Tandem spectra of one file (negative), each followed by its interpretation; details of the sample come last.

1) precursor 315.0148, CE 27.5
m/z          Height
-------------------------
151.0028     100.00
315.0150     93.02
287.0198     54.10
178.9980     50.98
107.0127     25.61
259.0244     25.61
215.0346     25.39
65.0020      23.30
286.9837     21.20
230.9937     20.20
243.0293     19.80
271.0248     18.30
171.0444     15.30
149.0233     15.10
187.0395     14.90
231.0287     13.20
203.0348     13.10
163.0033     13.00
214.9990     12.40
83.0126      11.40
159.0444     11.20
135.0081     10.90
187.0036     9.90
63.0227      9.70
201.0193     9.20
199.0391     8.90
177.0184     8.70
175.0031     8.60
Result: C15H7O8-; most likely C15H8O8 as [M-H]-. No structure assigned.
Chance of each structure for C15H8O8 [M-H]-: 0.20 O=C1C=C(c2oc3cc(O)cc(O)c3c(=O)c2O)C=C(O)C1=O; 0.08 O=C1C=CC(c2oc3cc(O)cc(O)c3c(=O)c2O)=C(O)C1=O; 0.72 none of these
Peak assignments: m/z 215.0346 C12H7O4- (C3O4 lost); m/z 243.0293 C13H7O5- (C2O3 lost); m/z 259.0244 C13H7O6- (C2O2 lost); m/z 315.0150 precursor

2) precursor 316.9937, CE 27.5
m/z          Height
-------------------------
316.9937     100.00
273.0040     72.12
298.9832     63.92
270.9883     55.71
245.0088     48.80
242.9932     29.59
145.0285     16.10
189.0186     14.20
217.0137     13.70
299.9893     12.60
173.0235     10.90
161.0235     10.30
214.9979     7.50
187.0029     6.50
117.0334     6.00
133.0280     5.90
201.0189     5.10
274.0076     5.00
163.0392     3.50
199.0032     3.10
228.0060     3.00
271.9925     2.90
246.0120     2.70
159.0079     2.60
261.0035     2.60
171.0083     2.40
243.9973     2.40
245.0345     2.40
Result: The ion is C14H5O9-.

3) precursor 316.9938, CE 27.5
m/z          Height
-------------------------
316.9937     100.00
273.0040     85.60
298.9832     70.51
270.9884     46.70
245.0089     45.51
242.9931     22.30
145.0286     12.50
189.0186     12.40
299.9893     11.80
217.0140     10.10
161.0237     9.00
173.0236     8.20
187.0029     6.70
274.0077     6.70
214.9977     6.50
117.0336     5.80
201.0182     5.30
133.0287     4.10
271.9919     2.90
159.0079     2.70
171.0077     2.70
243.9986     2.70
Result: The ion is C14H5O9-.

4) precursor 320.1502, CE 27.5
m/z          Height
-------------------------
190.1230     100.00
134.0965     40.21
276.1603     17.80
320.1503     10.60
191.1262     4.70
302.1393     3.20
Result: C17H22NO5-; most likely C17H23NO5 as [M-H]-. No structure assigned. Likely class: Carboxylic acids and derivatives.
Peak assignments: m/z 190.1230 C12H16NO-; m/z 276.1603 C16H22NO3- (CO2 lost); m/z 320.1503 precursor

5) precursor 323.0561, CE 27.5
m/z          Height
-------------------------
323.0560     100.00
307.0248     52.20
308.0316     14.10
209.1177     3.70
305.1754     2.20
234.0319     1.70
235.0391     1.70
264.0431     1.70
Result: C18H11O6-; most likely C18H12O6 as [M-H]-. No structure assigned.
Chance of each structure for C18H12O6 [M-H]-: 0.28 Sterigmatocystin, COc1cc2c(c3oc4cccc(O)c4c(=O)c13)C1C=COC1O2; 0.07 4-(furan-3-yl)-3,8-dihydroxy-1-methoxyxanthen-9-one, COc1cc(O)c(-c2ccoc2)c2oc3cccc(O)c3c(=O)c12; 0.65 none of these

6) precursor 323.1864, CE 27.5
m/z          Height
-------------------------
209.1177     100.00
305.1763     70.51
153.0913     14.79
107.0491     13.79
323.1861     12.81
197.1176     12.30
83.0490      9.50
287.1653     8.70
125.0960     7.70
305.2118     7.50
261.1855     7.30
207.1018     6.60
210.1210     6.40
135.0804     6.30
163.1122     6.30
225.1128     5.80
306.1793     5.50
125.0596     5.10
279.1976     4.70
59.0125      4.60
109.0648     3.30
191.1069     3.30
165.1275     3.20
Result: C18H27O5-; most likely C18H28O5 as [M-H]-. No structure assigned.
Chance of each structure for C18H28O5 [M-H]-: 0.13 CCC=CCC1(O)C(=O)C=CC1(O)CCCCCCCC(=O)O (in silico); 0.87 none of these
Peak assignments: m/z 153.0913 C9H13O2-; m/z 163.1122 C11H15O-; m/z 197.1176 C11H17O3-; m/z 209.1177 C12H17O3-; m/z 225.1128 C12H17O4- (C6H10O lost); m/z 261.1855 C17H25O2- (CH2O3 lost); m/z 279.1976 C17H27O3- (CO2 lost); m/z 287.1653 C18H23O3- (2 H2O lost); m/z 305.1763 C18H25O4- (H2O lost); m/z 323.1861 precursor

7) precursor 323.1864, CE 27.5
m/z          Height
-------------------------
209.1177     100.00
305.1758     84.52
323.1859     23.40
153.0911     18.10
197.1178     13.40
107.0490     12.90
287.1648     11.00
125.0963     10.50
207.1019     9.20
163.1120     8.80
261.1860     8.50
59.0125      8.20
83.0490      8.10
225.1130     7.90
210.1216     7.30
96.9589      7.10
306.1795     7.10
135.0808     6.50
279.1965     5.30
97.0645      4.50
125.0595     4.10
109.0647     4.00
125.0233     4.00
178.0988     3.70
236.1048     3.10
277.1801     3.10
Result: C18H27O5-; most likely C18H28O5 as [M-H]-. No structure assigned.
Chance of each structure for C18H28O5 [M-H]-: 0.13 CCC=CCC1(O)C(=O)C=CC1(O)CCCCCCCC(=O)O (in silico); 0.87 none of these
Peak assignments: m/z 135.0808 C9H11O-; m/z 163.1120 C11H15O-; m/z 197.1178 C11H17O3-; m/z 209.1177 C12H17O3-; m/z 225.1130 C12H17O4- (C6H10O lost); m/z 261.1860 C17H25O2- (CH2O3 lost); m/z 279.1965 C17H27O3- (CO2 lost); m/z 287.1648 C18H23O3- (2 H2O lost); m/z 305.1758 C18H25O4- (H2O lost); m/z 323.1859 precursor

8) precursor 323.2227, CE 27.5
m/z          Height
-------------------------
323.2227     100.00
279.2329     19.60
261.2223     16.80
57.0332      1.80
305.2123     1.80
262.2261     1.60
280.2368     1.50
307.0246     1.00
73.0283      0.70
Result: C19H31O4-; most likely C19H32O4 as [M-H]-. No structure assigned.
Peak assignments: m/z 261.2223 C18H29O- (CH2O3 lost); m/z 279.2329 C18H31O2- (CO2 lost); m/z 305.2123 C19H29O3- (H2O lost); m/z 323.2227 precursor

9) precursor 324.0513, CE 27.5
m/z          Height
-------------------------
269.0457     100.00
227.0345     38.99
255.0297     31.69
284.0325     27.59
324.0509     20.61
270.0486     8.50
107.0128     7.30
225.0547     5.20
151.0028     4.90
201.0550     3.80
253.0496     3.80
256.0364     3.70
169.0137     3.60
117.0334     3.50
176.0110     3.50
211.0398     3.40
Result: C17H10NO6-; most likely C17H11NO6 as [M-H]-. No structure assigned.
Peak assignments: m/z 227.0345 C13H7O4- (C4H3NO2 lost); m/z 269.0457 C15H9O5- (C2HNO lost); m/z 284.0325 C15H8O6-•; m/z 324.0509 precursor

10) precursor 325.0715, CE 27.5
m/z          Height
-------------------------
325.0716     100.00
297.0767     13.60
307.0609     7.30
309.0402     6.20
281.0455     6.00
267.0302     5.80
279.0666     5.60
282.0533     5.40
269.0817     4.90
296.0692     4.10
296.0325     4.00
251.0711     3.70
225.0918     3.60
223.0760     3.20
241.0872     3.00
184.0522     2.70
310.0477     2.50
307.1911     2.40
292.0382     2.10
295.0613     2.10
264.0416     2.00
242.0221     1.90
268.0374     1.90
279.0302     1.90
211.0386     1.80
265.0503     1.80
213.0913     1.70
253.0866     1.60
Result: The ion is C18H13O6-.
Peak assignments: m/z 184.0522 C12H8O2-•; m/z 223.0760 C15H11O2-; m/z 225.0918 C15H13O2- (C3O4 lost); m/z 241.0872 C15H13O3- (C3O3 lost); m/z 251.0711 C16H11O3- (C2H2O3 lost); m/z 253.0866 C16H13O3- (C2O3 lost); m/z 265.0503 C16H9O4- (C2H4O2 lost); m/z 268.0374 C15H8O5-•; m/z 269.0817 C16H13O4- (C2O2 lost); m/z 279.0666 C17H11O4- (CH2O2 lost); m/z 281.0455 C16H9O5- (C2H4O lost); m/z 282.0533 C16H10O5-•; m/z 295.0613 C17H11O5- (CH2O lost); m/z 296.0692 C17H12O5-•; m/z 297.0767 C17H13O5- (CO lost); m/z 307.0609 C18H11O5- (H2O lost); m/z 309.0402 C17H9O6- (CH4 lost); m/z 310.0477 C17H10O6-•; m/z 325.0716 precursor

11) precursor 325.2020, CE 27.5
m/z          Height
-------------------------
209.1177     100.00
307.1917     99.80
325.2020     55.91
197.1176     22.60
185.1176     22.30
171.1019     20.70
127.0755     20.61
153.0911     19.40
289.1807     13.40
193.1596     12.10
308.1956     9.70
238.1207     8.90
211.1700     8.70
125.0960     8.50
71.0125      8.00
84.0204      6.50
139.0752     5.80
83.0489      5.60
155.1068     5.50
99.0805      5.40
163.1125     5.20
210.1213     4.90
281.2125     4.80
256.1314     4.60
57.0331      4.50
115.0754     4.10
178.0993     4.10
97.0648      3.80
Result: C18H29O5-; most likely C18H30O5 as [M-H]-. No structure assigned.
Peak assignments: m/z 163.1125 C11H15O-; m/z 171.1019 C9H15O3-; m/z 185.1176 C10H17O3-; m/z 193.1596 C13H21O-; m/z 197.1176 C11H17O3-; m/z 209.1177 C12H17O3-; m/z 211.1700 C13H23O2-; m/z 281.2125 C17H29O3- (CO2 lost); m/z 289.1807 C18H25O3- (2 H2O lost); m/z 307.1917 C18H27O4- (H2O lost); m/z 325.2020 precursor

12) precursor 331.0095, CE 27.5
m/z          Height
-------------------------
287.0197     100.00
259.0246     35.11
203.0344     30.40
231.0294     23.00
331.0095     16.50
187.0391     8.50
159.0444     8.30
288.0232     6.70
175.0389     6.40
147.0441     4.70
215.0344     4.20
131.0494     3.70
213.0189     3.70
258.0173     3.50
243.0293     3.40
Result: C15H7O9-; most likely C15H8O9 as [M-H]-. No structure assigned.
Peak assignments: m/z 215.0344 C12H7O4-; m/z 231.0294 C12H7O5- (C3O4 lost); m/z 259.0246 C13H7O6- (C2O3 lost); m/z 331.0095 precursor

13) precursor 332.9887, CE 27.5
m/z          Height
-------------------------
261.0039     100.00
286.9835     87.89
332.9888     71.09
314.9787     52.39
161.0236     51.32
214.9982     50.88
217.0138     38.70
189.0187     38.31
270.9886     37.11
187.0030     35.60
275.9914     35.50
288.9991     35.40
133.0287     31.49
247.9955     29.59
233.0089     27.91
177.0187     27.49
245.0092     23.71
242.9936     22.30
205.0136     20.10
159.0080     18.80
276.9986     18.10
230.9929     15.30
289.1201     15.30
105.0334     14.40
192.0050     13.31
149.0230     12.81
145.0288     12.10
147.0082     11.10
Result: The ion is C14H5O10-.

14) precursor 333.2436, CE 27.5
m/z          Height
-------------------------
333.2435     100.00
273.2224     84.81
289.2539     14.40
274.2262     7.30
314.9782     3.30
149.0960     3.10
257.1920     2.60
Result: The ion is C21H33O3-.
Peak assignments: m/z 273.2224 C19H29O- (C2H4O2 lost); m/z 289.2539 C20H33O- (CO2 lost); m/z 333.2435 precursor

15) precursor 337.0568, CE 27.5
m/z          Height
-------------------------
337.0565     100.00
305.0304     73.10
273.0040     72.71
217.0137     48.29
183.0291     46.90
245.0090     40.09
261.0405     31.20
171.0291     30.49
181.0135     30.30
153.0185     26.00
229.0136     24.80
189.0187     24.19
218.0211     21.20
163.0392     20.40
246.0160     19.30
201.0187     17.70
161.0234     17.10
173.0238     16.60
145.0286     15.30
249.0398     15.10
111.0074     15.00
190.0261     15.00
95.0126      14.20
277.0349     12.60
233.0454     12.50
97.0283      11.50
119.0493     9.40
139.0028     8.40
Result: The ion is C15H13O9-.
Peak assignments: m/z 153.0185 C7H5O4-; m/z 171.0291 C7H7O5-; m/z 181.0135 C8H5O5-; m/z 183.0291 C8H7O5-; m/z 233.0454 C12H9O5-; m/z 249.0398 C12H9O6- (C3H4O3 lost); m/z 261.0405 C13H9O6- (C2H4O3 lost); m/z 277.0349 C13H9O7- (C2H4O2 lost); m/z 305.0304 C14H9O8- (CH4O lost); m/z 337.0565 precursor

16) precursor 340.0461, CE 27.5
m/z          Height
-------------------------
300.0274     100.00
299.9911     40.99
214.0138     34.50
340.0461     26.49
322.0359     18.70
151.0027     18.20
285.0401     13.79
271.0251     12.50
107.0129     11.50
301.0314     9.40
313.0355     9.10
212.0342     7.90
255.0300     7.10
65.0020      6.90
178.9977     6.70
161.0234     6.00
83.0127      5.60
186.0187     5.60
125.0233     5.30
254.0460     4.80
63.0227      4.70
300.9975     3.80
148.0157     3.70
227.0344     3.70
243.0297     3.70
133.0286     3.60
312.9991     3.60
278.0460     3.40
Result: C17H10NO7-; most likely C17H11NO7 as [M-H]-. No structure assigned.
Peak assignments: m/z 254.0460 C14H8NO4- (C3H2O3 lost); m/z 285.0401 C15H9O6- (C2HNO lost); m/z 300.0274 C15H8O7-•; m/z 313.0355 C16H9O7- (HCN lost); m/z 340.0461 precursor

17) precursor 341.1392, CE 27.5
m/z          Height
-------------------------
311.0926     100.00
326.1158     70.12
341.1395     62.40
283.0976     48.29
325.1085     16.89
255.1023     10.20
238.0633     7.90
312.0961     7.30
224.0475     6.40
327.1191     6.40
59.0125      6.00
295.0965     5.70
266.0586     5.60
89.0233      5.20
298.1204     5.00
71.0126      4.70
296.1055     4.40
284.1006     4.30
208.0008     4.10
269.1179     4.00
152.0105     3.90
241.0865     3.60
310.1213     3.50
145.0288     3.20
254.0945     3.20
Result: Level 3: related to the [M-H]- ion of 3-(3,4-dimethoxyphenyl)-6-hydroxy-4-methyl-2H-chromen-2-one, COc1ccc(-c2c(C)c3cc(O)ccc3oc2=O)cc1OC, with +C2H6 (+30.0470 Da). Ion C20H21O5-, neutral C20H22O5. The scaffold is a hypothesis.
Peak assignments: m/z 255.1023 C16H15O3- (C4H6O2 lost); m/z 269.1179 C17H17O3- (C3H4O2 lost); m/z 283.0976 C17H15O4- (C3H6O lost); m/z 311.0926 C18H15O5- (C2H6 lost); m/z 325.1085 C19H17O5- (CH4 lost); m/z 326.1158 C19H18O5-•; m/z 341.1395 precursor

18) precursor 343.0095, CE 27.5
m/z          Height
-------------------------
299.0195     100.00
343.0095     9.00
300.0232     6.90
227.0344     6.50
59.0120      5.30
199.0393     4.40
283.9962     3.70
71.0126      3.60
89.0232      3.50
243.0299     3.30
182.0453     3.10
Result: C16H7O9-; most likely C16H8O9 as [M-H]-. No structure assigned.
Peak assignments: m/z 227.0344 C13H7O4-; m/z 343.0095 precursor

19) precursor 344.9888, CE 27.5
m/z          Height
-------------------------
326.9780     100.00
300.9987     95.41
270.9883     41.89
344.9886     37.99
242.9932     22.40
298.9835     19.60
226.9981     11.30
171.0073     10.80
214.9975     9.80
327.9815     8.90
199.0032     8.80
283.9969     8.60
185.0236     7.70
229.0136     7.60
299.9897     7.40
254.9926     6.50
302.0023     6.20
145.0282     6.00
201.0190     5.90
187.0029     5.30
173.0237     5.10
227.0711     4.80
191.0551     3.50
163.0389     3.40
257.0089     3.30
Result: The ion is C15H5O10-.

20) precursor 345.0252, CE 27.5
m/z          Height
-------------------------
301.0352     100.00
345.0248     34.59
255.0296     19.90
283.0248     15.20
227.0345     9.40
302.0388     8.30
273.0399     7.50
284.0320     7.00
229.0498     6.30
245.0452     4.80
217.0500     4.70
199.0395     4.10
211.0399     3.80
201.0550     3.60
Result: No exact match. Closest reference: Endocrocin, Cc1cc2c(c(O)c1C(=O)O)C(=O)c1c(O)cc(O)cc1C2=O ([M-H]- 313.0354), shifted by +31.9898 (+O2). That gives C16H10O9 ([M-H]-). The scaffold is a hypothesis.
Peak assignments: m/z 199.0395 C12H7O3-; m/z 211.0399 C13H7O3-; m/z 227.0345 C13H7O4-; m/z 245.0452 C13H9O5- (C3O4 lost); m/z 273.0399 C14H9O6- (C2O3 lost); m/z 301.0352 C15H9O7- (CO2 lost); m/z 345.0248 precursor

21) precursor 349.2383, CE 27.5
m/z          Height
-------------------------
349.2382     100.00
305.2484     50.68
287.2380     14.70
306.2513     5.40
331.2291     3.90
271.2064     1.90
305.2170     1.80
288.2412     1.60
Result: Level 3: related to the [M-H]- ion of 5,9-dihydroxy-5,7,7-trimethyl-4,5a,6,8,8a,9-hexahydro-1H-azuleno[5,6-c]furan-3-one, CC1(C)CC2C(O)C3=C(CC(C)(O)C2C1)C(=O)OC3, with +C6H12 (+84.0939 Da). Formula C21H34O4, [M-H]-. The link is tentative.
Peak assignments: m/z 271.2064 C19H27O- (C2H6O3 lost); m/z 287.2380 C20H31O- (CH2O3 lost); m/z 305.2484 C20H33O2- (CO2 lost); m/z 331.2291 C21H31O3- (H2O lost); m/z 349.2382 precursor

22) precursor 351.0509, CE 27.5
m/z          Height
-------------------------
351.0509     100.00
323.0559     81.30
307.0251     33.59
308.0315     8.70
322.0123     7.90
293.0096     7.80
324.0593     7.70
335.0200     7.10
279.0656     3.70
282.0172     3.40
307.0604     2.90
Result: C19H11O7-; most likely C19H12O7 as [M-H]-. No structure assigned.
Peak assignments: m/z 279.0656 C17H11O4- (C2O3 lost); m/z 323.0559 C18H11O6- (CO lost); m/z 351.0509 precursor

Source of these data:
Organism listed for the study: Triadica sebifera
Acquired on: Q Exactive
Dataset: Reference metabolome of Triadica sebifera, several tissues, redundant spectra removed
